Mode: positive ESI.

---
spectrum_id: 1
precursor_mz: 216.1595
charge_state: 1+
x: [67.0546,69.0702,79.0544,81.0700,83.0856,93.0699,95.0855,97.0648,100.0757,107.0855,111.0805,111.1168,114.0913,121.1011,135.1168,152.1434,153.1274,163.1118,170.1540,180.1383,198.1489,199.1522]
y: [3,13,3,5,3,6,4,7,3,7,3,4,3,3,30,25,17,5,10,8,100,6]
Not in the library, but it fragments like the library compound (CCCC(C)CC(CN)CC(=O)O) offset by +27.9949 = +CO. Formula C11H21NO3, [M+H]+. The scaffold is a hypothesis. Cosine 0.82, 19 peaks. It comes off at 2.5 min.
Peak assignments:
  67.0546 C5H7+
  69.0702 C5H9+
  79.0544 C6H7+
  81.0700 C6H9+
  83.0856 C6H11+
  93.0699 C7H9+
  95.0855 C7H11+
  97.0648 C6H9O+
  100.0757 C5H10NO+
  107.0855 C8H11+
  111.0805 C7H11O+
  111.1168 C8H15+
  135.1168 C10H15+ loss of CH7NO3
  152.1434 C10H18N+ loss of CH2O2 + H2O
  153.1274 C10H17O+ loss of CH5NO2
  163.1118 C11H15O+ loss of 2 H2O + NH3
  170.1540 C10H20NO+ loss of CH2O2
  180.1383 C11H18NO+ loss of 2 H2O
  198.1489 C11H20NO2+ loss of H2O

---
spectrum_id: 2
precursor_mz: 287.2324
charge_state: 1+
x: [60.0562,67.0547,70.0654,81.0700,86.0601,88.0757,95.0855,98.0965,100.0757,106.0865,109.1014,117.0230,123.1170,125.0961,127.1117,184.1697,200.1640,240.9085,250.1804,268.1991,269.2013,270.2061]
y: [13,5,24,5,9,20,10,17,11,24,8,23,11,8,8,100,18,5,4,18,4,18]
The ion is C15H31N2O3+. It comes off at 2.4 min.
Peak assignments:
  67.0547 C5H7+
  70.0654 C4H8N+
  81.0700 C6H9+
  86.0601 C4H8NO+
  88.0757 C4H10NO+
  95.0855 C7H11+
  98.0965 C6H12N+
  100.0757 C5H10NO+
  106.0865 C4H12NO2+
  109.1014 C8H13+
  123.1170 C9H15+
  125.0961 C8H13O+
  127.1117 C8H15O+
  184.1697 C11H22NO+
  200.1640 C11H22NO2+ loss of C4H9NO
  270.2061 C15H28NO3+ loss of NH3
Possible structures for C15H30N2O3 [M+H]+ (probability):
  carboxymethyl-dimethyl-[3-(octanoylamino)propyl]azanium, CCCCCCCC(=O)NCCC[N+](C)(C)CC(=O)[O-]: 0.21
  none of these: 0.79

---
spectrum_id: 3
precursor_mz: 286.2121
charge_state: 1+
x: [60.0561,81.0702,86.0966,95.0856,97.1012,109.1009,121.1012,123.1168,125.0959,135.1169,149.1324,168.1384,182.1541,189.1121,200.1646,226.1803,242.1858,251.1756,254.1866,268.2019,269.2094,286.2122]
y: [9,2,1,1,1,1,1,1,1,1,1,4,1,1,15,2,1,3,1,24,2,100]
C14H28N3O3+; most likely C14H27N3O3 as [M+H]+. No structure assigned. It comes off at 2.7 min.
Peak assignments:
  81.0702 C6H9+
  95.0856 C7H11+
  97.1012 C7H13+
  125.0959 C8H13O+
  168.1384 C10H18NO+
  182.1541 C11H20NO+
  200.1646 C11H22NO2+ loss of C3H6N2O
  226.1803 C13H24NO2+ loss of CH4N2O
  242.1858 C12H24N3O2+ loss of C2H4O
  251.1756 C14H23N2O2+ loss of H2O + NH3
  268.2019 C14H26N3O2+ loss of H2O
  286.2122 C14H28N3O3+ precursor

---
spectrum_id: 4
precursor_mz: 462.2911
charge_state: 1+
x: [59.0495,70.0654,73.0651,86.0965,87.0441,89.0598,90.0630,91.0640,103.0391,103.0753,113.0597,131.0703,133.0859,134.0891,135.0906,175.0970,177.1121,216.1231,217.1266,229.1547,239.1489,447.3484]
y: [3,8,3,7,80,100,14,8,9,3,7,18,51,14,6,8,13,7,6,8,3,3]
C19H44NO11+; most likely C19H40O11 as [M+NH4]+. No structure assigned. It comes off at 2.0 min.
Peak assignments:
  87.0441 C4H7O2+
  89.0598 C4H9O2+
  103.0391 C4H7O3+
  113.0597 C6H9O2+
  131.0703 C6H11O3+
  133.0859 C6H13O3+
  175.0970 C8H15O4+
  177.1121 C8H17O4+
  216.1231 C10H18NO4+
Possible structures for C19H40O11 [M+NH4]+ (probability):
  COC(O)COCCOCCOCCOCCOCCOCCOCCOCCO: 0.41
  OCCOCCOCCOCCOCCOCCOCCOCCOCCOCO: 0.14
  none of these: 0.45

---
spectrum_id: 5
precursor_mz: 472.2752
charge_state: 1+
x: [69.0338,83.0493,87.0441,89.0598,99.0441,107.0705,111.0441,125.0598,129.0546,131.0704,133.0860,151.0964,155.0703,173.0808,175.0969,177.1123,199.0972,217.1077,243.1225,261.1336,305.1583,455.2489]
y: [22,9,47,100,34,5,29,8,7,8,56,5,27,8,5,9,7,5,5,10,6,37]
C20H42NO11+; most likely C20H38O11 as [M+NH4]+. No structure assigned. It comes off at 1.9 min.
Peak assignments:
  69.0338 C4H5O+
  83.0493 C5H7O+
  87.0441 C4H7O2+
  89.0598 C4H9O2+
  99.0441 C5H7O2+
  107.0705 C4H11O3+
  111.0441 C6H7O2+
  125.0598 C7H9O2+
  129.0546 C6H9O3+
  131.0704 C6H11O3+
  133.0860 C6H13O3+
  151.0964 C6H15O4+
  155.0703 C8H11O3+
  173.0808 C8H13O4+
  175.0969 C8H15O4+
  177.1123 C8H17O4+
  199.0972 C10H15O4+
  217.1077 C10H17O5+
  243.1225 C12H19O5+
  455.2489 C20H39O11+ loss of NH3
Possible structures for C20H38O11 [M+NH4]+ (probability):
  OCCOCCOCCOCCOC1COC2C(OCCOCCOCCO)COC12 (in silico): 0.12
  OCCOCCOCCOCCOC=COC=COCCOCCOCCOCCO (in silico): 0.03
  none of these: 0.85

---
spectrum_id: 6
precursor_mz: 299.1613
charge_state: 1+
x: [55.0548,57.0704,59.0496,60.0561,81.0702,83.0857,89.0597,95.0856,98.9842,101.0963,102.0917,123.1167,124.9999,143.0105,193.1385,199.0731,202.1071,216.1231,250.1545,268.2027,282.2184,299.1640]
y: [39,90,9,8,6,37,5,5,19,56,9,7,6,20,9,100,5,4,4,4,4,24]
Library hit: Bis(2-butoxyethyl) hydrogen phosphate; C12H27O6P; [M+H]+; CCCCOCCOP(=O)(O)OCCOCCCC. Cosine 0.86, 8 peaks. It comes off at 2.7 min.
Peak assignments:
  55.0548 C4H7+
  57.0704 C4H9+
  59.0496 C3H7O+
  83.0857 C6H11+
  98.9842 H4O4P+
  101.0963 C6H13O+
  143.0105 C2H8O5P+
  199.0731 C6H16O5P+
  299.1640 C12H28O6P+ precursor

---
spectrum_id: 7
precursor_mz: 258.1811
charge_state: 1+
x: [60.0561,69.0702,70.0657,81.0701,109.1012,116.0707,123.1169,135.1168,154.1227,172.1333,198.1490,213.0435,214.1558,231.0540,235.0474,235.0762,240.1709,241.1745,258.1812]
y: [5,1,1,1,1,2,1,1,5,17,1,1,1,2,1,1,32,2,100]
Tentative composition C12H24N3O3+. It comes off at 2.0 min.
Peak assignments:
  116.0707 C5H10NO2+
  154.1227 C9H16NO+
  172.1333 C9H18NO2+ loss of C3H6N2O
  214.1558 C10H20N3O2+ loss of C2H4O
  240.1709 C12H22N3O2+ loss of H2O
  258.1812 C12H24N3O3+ precursor

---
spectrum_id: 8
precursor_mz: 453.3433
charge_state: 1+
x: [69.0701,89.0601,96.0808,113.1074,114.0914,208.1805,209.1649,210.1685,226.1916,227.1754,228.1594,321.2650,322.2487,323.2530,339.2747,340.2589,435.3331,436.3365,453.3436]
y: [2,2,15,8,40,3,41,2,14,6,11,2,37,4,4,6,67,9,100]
The ion is C24H45N4O4+. It comes off at 2.1 min.
Peak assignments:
  96.0808 C6H10N+
  113.1074 C6H13N2+
  114.0914 C6H12NO+
  208.1805 C12H22N3+
  209.1649 C12H21N2O+
  226.1916 C12H24N3O+
  227.1754 C12H23N2O2+
  228.1594 C12H22NO3+
  322.2487 C18H32N3O2+
  339.2747 C18H35N4O2+
  340.2589 C18H34N3O3+
  435.3331 C24H43N4O3+ loss of H2O
  453.3436 C24H45N4O4+ precursor

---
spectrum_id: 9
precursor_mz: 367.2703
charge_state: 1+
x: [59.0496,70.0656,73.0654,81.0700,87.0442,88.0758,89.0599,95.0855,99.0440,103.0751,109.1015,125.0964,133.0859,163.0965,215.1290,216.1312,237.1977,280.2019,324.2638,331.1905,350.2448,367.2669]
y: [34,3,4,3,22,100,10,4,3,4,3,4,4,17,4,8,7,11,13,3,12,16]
C19H35N4O3+; most likely C19H34N4O3 as [M+H]+. No structure assigned. It comes off at 2.7 min.
Peak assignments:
  59.0496 C3H7O+
  87.0442 C4H7O2+
  88.0758 C4H10NO+
  95.0855 C7H11+
  280.2019 C15H26N3O2+ loss of C4H9NO
  324.2638 C18H34N3O2+ loss of HNCO
  350.2448 C19H32N3O3+ loss of NH3
  367.2669 C19H35N4O3+ precursor

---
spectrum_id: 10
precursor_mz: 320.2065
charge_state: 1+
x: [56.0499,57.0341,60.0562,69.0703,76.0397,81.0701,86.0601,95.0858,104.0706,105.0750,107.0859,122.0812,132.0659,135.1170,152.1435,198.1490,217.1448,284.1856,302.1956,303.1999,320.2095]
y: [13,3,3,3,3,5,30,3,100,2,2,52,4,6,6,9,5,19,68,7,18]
C15H30NO6+; most likely C15H29NO6 as [M+H]+. No structure assigned. Class: Fatty Acyls. It comes off at 2.4 min.
Peak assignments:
  56.0499 C3H6N+
  81.0701 C6H9+
  86.0601 C4H8NO+
  104.0706 C4H10NO2+
  122.0812 C4H12NO3+
  132.0659 C5H10NO3+
  135.1170 C10H15+
  152.1435 C10H18N+
  198.1490 C11H20NO2+
  284.1856 C15H26NO4+ loss of 2 H2O
  302.1956 C15H28NO5+ loss of H2O
  320.2095 C15H30NO6+ precursor
Possible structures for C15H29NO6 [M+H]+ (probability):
  O=C(O)CCCCCCCCCC(=O)NC(CO)(CO)CO (in silico): 0.20
  none of these: 0.80

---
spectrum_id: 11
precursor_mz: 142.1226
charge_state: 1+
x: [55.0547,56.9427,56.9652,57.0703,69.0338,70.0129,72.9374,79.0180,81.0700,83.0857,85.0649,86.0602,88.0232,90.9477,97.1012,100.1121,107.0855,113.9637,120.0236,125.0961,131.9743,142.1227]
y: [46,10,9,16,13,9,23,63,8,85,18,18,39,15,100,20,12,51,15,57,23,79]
The ion is C8H16NO+. It comes off at 1.9 min.
Peak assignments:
  55.0547 C4H7+ loss of C4H9NO
  57.0703 C4H9+ loss of C4H7NO
  69.0338 C4H5O+ loss of C4H11N
  81.0700 C6H9+ loss of C2H7NO
  83.0857 C6H11+ loss of C2H5NO
  85.0649 C5H9O+ loss of C3H7N
  86.0602 C4H8NO+ loss of C4H8
  97.1012 C7H13+ loss of CH3NO
  100.1121 C6H14N+ loss of C2H2O
  107.0855 C8H11+ loss of H2O + NH3
  125.0961 C8H13O+ loss of NH3
  142.1227 C8H16NO+ precursor

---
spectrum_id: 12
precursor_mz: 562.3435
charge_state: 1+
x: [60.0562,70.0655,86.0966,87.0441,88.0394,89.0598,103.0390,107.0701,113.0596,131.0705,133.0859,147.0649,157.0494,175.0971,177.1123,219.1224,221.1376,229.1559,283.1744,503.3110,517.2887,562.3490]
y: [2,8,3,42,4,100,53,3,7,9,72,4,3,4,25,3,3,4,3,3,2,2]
C24H52NO13+; most likely C24H48O13 as [M+NH4]+. No structure assigned. It comes off at 2.1 min.
Peak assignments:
  87.0441 C4H7O2+
  89.0598 C4H9O2+
  103.0390 C4H7O3+
  113.0596 C6H9O2+
  131.0705 C6H11O3+
  133.0859 C6H13O3+
  147.0649 C6H11O4+
  175.0971 C8H15O4+
  177.1123 C8H17O4+
  562.3490 C24H52NO13+ precursor
Possible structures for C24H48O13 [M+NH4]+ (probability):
  CCOC(=O)COCCOCCOCCOCCOCCOCCOCCOCCOCCOCCO (in silico): 0.19
  COC(=O)CCOCCOCCOCCOCCOCCOCCOCCOCCOCCOCCO: 0.03
  none of these: 0.78

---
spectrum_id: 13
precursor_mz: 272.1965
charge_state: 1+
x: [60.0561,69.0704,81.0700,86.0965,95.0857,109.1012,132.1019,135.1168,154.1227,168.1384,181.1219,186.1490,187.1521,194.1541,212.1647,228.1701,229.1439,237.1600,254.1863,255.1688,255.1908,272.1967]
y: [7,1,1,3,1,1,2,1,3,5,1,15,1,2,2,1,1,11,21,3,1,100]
C13H26N3O3+ fits the precursor and fragments; [M+H]+ of C13H25N3O3. Structure not assigned. It comes off at 2.4 min.
Peak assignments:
  86.0965 C5H12N+
  132.1019 C6H14NO2+
  135.1168 C10H15+
  154.1227 C9H16NO+
  168.1384 C10H18NO+
  186.1490 C10H20NO2+ loss of C3H6N2O
  194.1541 C12H20NO+ loss of CH6N2O2
  212.1647 C12H22NO2+ loss of CH4N2O
  228.1701 C11H22N3O2+ loss of C2H4O
  237.1600 C13H21N2O2+ loss of H2O + NH3
  254.1863 C13H24N3O2+ loss of H2O
  272.1967 C13H26N3O3+ precursor

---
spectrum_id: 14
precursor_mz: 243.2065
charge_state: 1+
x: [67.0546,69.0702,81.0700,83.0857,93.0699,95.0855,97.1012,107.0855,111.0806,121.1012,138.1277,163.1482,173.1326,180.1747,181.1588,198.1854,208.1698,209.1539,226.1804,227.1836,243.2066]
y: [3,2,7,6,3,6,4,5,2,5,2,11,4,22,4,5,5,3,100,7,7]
C13H27N2O2+; most likely C13H26N2O2 as [M+H]+. No structure assigned. It comes off at 2.6 min.
Peak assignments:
  81.0700 C6H9+
  83.0857 C6H11+
  95.0855 C7H11+
  107.0855 C8H11+
  121.1012 C9H13+
  163.1482 C12H19+ loss of CH8N2O2
  180.1747 C12H22N+ loss of CH5NO2
  181.1588 C12H21O+ loss of CH6N2O
  198.1854 C12H24NO+ loss of CH3NO
  208.1698 C13H22NO+ loss of H2O + NH3
  226.1804 C13H24NO2+ loss of NH3
  243.2066 C13H27N2O2+ precursor
Possible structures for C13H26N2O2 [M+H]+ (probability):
  tridecanediamide, NC(=O)CCCCCCCCCCCC(N)=O: 0.39
  none of these: 0.61

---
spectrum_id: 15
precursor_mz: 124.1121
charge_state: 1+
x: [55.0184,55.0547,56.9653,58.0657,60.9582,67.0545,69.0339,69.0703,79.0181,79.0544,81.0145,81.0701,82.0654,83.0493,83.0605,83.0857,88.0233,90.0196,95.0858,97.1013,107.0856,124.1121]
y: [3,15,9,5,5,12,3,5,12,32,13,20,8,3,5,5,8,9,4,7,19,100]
The ion is C8H14N+. It comes off at 1.9 min.
Peak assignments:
  55.0547 C4H7+ loss of C4H7N
  58.0657 C3H8N+ loss of C5H6
  67.0545 C5H7+ loss of C3H7N
  69.0703 C5H9+ loss of C3H5N
  79.0544 C6H7+ loss of C2H7N
  81.0701 C6H9+ loss of C2H5N
  82.0654 C5H8N+ loss of C3H6
  83.0857 C6H11+ loss of C2H3N
  95.0858 C7H11+ loss of CH3N
  97.1013 C7H13+ loss of HCN
  107.0856 C8H11+ loss of NH3
  124.1121 C8H14N+ precursor

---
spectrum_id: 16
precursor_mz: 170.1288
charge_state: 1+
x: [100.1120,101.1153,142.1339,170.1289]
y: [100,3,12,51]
C8H16N3O+; most likely C8H15N3O as [M+H]+. No structure assigned. It comes off at 1.9 min.
Peak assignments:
  100.1120 C6H14N+ loss of C2H2N2O
  142.1339 C7H16N3+ loss of CO
  170.1289 C8H16N3O+ precursor
Possible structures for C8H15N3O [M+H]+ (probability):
  2-amino-4-pentyl-1,4-dihydroimidazol-5-one, CCCCCC1N=C(N)NC1=O: 0.49
  2-amino-4-methyl-4-(2-methylpropyl)-1H-imidazol-5-one, CC(C)CC1(C)N=C(N)NC1=O: 0.04
  none of these: 0.47

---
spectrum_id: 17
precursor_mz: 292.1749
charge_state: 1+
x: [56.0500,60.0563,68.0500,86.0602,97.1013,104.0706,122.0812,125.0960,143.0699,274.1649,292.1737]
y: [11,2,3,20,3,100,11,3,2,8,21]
C13H26NO6+; most likely C13H25NO6 as [M+H]+. No structure assigned. It comes off at 1.8 min.
Peak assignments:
  56.0500 C3H6N+
  86.0602 C4H8NO+
  104.0706 C4H10NO2+
  122.0812 C4H12NO3+
  274.1649 C13H24NO5+ loss of H2O
  292.1737 C13H26NO6+ precursor
Possible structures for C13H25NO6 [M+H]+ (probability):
  O=C(O)CCCCCCCC(=O)NC(CO)(CO)CO (in silico): 0.20
  none of these: 0.80

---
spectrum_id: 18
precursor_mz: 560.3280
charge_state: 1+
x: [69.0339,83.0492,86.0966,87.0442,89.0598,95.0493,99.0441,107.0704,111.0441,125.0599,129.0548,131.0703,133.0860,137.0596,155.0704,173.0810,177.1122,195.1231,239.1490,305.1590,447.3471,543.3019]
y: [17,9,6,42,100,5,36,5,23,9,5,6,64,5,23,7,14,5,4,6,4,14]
C24H50NO13+; most likely C24H46O13 as [M+NH4]+. No structure assigned. It comes off at 2.0 min.
Peak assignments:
  69.0339 C4H5O+
  83.0492 C5H7O+
  87.0442 C4H7O2+
  89.0598 C4H9O2+
  95.0493 C6H7O+
  99.0441 C5H7O2+
  107.0704 C4H11O3+
  111.0441 C6H7O2+
  125.0599 C7H9O2+
  129.0548 C6H9O3+
  131.0703 C6H11O3+
  133.0860 C6H13O3+
  137.0596 C8H9O2+
  155.0704 C8H11O3+
  173.0810 C8H13O4+
  177.1122 C8H17O4+
  195.1231 C8H19O5+
  239.1490 C10H23O6+
  305.1590 C14H25O7+
  543.3019 C24H47O13+ loss of NH3

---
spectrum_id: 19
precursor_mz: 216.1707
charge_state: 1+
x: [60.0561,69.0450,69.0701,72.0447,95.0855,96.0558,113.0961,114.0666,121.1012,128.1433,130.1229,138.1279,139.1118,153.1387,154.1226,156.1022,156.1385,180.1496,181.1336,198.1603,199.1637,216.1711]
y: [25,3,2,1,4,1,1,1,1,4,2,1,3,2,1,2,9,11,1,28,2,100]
C10H22N3O2+; most likely C10H21N3O2 as [M+H]+. No structure assigned. It comes off at 1.9 min.
Peak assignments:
  69.0450 C3H5N2+
  69.0701 C5H9+
  95.0855 C7H11+
  96.0558 C4H6N3+
  114.0666 C4H8N3O+
  128.1433 C8H18N+ loss of C2H4N2O2
  130.1229 C7H16NO+ loss of C3H6N2O
  139.1118 C9H15O+ loss of CH7N3O
  153.1387 C9H17N2+ loss of CH5NO2
  154.1226 C9H16NO+ loss of CH6N2O
  156.1022 C8H14NO2+ loss of C2H8N2
  156.1385 C9H18NO+ loss of CH4N2O
  180.1496 C10H18N3+ loss of 2 H2O
  181.1336 C10H17N2O+ loss of H2O + NH3
  198.1603 C10H20N3O+ loss of H2O
  216.1711 C10H22N3O2+ precursor

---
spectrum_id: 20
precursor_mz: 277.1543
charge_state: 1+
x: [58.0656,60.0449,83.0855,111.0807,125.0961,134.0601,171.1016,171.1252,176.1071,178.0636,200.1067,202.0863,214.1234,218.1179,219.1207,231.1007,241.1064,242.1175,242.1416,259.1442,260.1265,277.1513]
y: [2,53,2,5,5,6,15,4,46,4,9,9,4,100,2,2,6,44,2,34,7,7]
The ion is C15H21N2O3+. It comes off at 2.3 min.
Peak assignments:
  60.0449 C2H6NO+
  111.0807 C7H11O+
  125.0961 C8H13O+
  134.0601 C8H8NO+
  171.1016 C9H15O3+
  176.1071 C11H14NO+
  200.1067 C13H14NO+ loss of C2H7NO2
  202.0863 C12H12NO2+ loss of C3H9NO
  218.1179 C13H16NO2+ loss of C2H5NO
  242.1175 C15H16NO2+ loss of H2O + NH3
  259.1442 C15H19N2O2+ loss of H2O

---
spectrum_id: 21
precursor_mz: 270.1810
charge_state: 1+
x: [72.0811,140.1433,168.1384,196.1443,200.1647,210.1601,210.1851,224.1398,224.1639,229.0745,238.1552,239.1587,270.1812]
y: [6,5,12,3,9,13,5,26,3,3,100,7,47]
The ion is C13H24N3O3+. This ion alone may not settle the call. It comes off at 2.5 min.
Peak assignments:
  72.0811 C4H10N+
  140.1433 C9H18N+
  168.1384 C10H18NO+
  200.1647 C11H22NO2+ loss of C2H2N2O
  210.1601 C11H20N3O+ loss of C2H4O2
  224.1398 C11H18N3O2+ loss of C2H6O
  238.1552 C12H20N3O2+ loss of CH4O
  270.1812 C13H24N3O3+ precursor

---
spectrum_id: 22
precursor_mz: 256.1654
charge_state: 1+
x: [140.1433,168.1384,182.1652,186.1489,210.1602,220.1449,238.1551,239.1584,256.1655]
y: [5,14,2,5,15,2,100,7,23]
The ion is C12H22N3O3+. It comes off at 2.1 min.
Peak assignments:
  140.1433 C9H18N+
  168.1384 C10H18NO+ loss of C2H4N2O2
  186.1489 C10H20NO2+ loss of C2H2N2O
  210.1602 C11H20N3O+ loss of CH2O2
  238.1551 C12H20N3O2+ loss of H2O
  256.1655 C12H22N3O3+ precursor

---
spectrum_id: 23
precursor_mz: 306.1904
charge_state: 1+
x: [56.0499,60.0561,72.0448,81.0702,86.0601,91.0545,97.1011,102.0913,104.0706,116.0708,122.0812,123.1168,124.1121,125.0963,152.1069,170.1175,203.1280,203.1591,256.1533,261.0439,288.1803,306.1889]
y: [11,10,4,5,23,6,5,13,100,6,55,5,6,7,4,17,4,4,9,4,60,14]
C14H28NO6+; most likely C14H27NO6 as [M+H]+. No structure assigned. It comes off at 2.4 min.
Peak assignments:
  56.0499 C3H6N+
  72.0448 C3H6NO+
  81.0702 C6H9+
  86.0601 C4H8NO+
  91.0545 C7H7+
  97.1011 C7H13+
  102.0913 C5H12NO+
  104.0706 C4H10NO2+
  116.0708 C5H10NO2+
  122.0812 C4H12NO3+
  123.1168 C9H15+
  124.1121 C8H14N+
  125.0963 C8H13O+
  152.1069 C9H14NO+
  170.1175 C9H16NO2+
  203.1280 C10H19O4+
  256.1533 C13H22NO4+ loss of CH6O2
  288.1803 C14H26NO5+ loss of H2O
  306.1889 C14H28NO6+ precursor
Possible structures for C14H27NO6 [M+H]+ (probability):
  10-[bis(2-hydroxyethyl)amino]oxy-10-oxodecanoic acid, O=C(O)CCCCCCCCC(=O)ON(CCO)CCO: 0.13
  O=C(O)CCCCCCCCC(=O)NC(CO)(CO)CO (in silico): 0.10
  none of these: 0.77

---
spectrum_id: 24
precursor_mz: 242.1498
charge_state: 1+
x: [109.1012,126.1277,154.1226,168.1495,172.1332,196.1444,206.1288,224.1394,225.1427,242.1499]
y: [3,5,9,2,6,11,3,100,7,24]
C11H20N3O3+; most likely C11H19N3O3 as [M+H]+. No structure assigned. It comes off at 1.9 min.
Peak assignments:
  126.1277 C8H16N+
  154.1226 C9H16NO+ loss of C2H4N2O2
  172.1332 C9H18NO2+ loss of C2H2N2O
  196.1444 C10H18N3O+ loss of CH2O2
  224.1394 C11H18N3O2+ loss of H2O
  242.1499 C11H20N3O3+ precursor

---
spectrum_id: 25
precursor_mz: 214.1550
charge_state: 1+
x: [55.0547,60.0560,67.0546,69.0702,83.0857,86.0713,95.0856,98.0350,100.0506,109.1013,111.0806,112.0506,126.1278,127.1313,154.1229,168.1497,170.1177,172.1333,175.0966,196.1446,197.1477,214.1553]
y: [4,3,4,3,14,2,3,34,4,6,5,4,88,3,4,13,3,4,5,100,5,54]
C10H20N3O2+; most likely C10H19N3O2 as [M+H]+. No structure assigned. It comes off at 2.0 min.
Peak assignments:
  55.0547 C4H7+
  83.0857 C6H11+
  98.0350 C3H4N3O+
  109.1013 C8H13+
  111.0806 C7H11O+
  112.0506 C4H6N3O+
  126.1278 C8H16N+ loss of C2H4N2O2
  154.1229 C9H16NO+ loss of CH4N2O
  168.1497 C9H18N3+ loss of CH2O2
  172.1333 C9H18NO2+ loss of CH2N2
  196.1446 C10H18N3O+ loss of H2O
  214.1553 C10H20N3O2+ precursor

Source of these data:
Source given for the study: environmental samples
Acquired on: Q Exactive
Preparation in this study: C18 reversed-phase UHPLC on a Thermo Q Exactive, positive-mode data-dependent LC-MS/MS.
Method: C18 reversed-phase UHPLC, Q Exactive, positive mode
Title: EMP 500 Metabolomics
